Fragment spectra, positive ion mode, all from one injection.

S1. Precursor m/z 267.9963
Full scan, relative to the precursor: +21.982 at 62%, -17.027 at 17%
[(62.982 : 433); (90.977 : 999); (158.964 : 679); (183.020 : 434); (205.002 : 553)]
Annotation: No annotation. Retention time: 12.2 min. Collision energy 53.

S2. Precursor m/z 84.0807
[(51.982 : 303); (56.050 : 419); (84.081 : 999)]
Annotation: Composition C5H10N+; not identified further. May be an in-source fragment. (p = 0.97). Retention time: 12.7 min. Collision energy 53.

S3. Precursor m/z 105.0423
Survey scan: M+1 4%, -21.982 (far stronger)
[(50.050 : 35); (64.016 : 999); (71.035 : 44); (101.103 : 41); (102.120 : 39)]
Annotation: Composition C4H6N2Na+; not identified further. This ion alone may not settle the call. (p = 0.98). Retention time: 15.1 min. Collision energy 53.

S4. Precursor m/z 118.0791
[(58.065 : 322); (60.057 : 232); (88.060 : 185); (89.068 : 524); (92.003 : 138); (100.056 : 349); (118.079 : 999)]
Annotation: Not annotated. Retention time: 16.2 min. Collision energy 53.

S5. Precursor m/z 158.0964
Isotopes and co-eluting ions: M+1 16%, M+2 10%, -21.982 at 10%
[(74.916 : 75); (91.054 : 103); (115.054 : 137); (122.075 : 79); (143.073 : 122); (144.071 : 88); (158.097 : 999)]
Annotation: Likely formula C11H11N ([M+H]+, ion C11H12N+). (p = 0.95). Retention time: 19.6 min. Collision energy 53.
Ranked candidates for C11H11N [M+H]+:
26% 2,6-Dimethylquinoline, Cc1ccc2nc(C)ccc2c1
5% 3,6-dimethylinden-1-imine, CC1=CC(=N)c2cc(C)ccc21
4% 2,7-dimethylquinoline, Cc1ccc2ccc(C)nc2c1
65% not listed

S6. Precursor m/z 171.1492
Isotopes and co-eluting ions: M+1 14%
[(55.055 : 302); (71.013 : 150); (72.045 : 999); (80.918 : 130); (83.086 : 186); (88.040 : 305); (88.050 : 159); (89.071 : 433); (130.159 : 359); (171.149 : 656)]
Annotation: Main product ions: 89.071 C3H9N2O+, 83.086 C6H11+, 72.045 C3H6NO+, 55.055 C4H7+. Likely formula C9H18N2O ([M+H]+, ion C9H19N2O+). (p = 0.94). Retention time: 9.7 min. Collision energy 53.
Ranked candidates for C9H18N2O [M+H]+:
25% 3-Cyclohexyl-1,1-dimethylurea, CN(C)C(=O)NC1CCCCC1
75% not listed

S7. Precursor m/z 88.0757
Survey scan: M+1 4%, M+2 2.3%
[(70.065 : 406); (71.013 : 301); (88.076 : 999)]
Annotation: Likely formula C4H9NO ([M+H]+, ion C4H10NO+). (p = 0.93). Retention time: 10.4 min. Collision energy 53.
Ranked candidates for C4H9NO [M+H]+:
8% 2-(1-Aziridinyl)ethanol, OCCN1CC1
6% pyrrolidin-3-ol, OC1CCNC1
6% Morpholine, C1COCCN1
4% 3-aminobutan-2-one, CC(=O)C(C)N
76% not listed

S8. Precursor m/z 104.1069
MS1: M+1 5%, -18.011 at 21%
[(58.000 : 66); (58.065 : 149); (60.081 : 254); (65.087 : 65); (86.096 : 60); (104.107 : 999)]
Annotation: Peaks explained: 86.096 C5H12N+, 60.081 C3H10N+, 58.065 C3H8N+. Composition C5H14NO+; not identified further. Class: Organonitrogen compounds. (p = 1.00). Retention time: 28.7 min. Collision energy 53.

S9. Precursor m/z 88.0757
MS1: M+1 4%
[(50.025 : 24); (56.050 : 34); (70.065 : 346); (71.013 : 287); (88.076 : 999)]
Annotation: Fragments: 70.065 C4H8N+, 56.050 C3H6N+. Likely formula C4H9NO ([M+H]+, ion C4H10NO+). (p = 0.96). Retention time: 10.8 min. Collision energy 53.
Ranked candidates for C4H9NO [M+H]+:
29% 2-(1-Aziridinyl)ethanol, OCCN1CC1
9% Morpholine, C1COCCN1
8% N-butan-2-ylidenehydroxylamine, CCC(C)=NO
8% butanal oxime, CCCC=NO
46% not listed

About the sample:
Mass spectrometer: Thermo Q Exactive Orbitrap
Run type: blank
Study: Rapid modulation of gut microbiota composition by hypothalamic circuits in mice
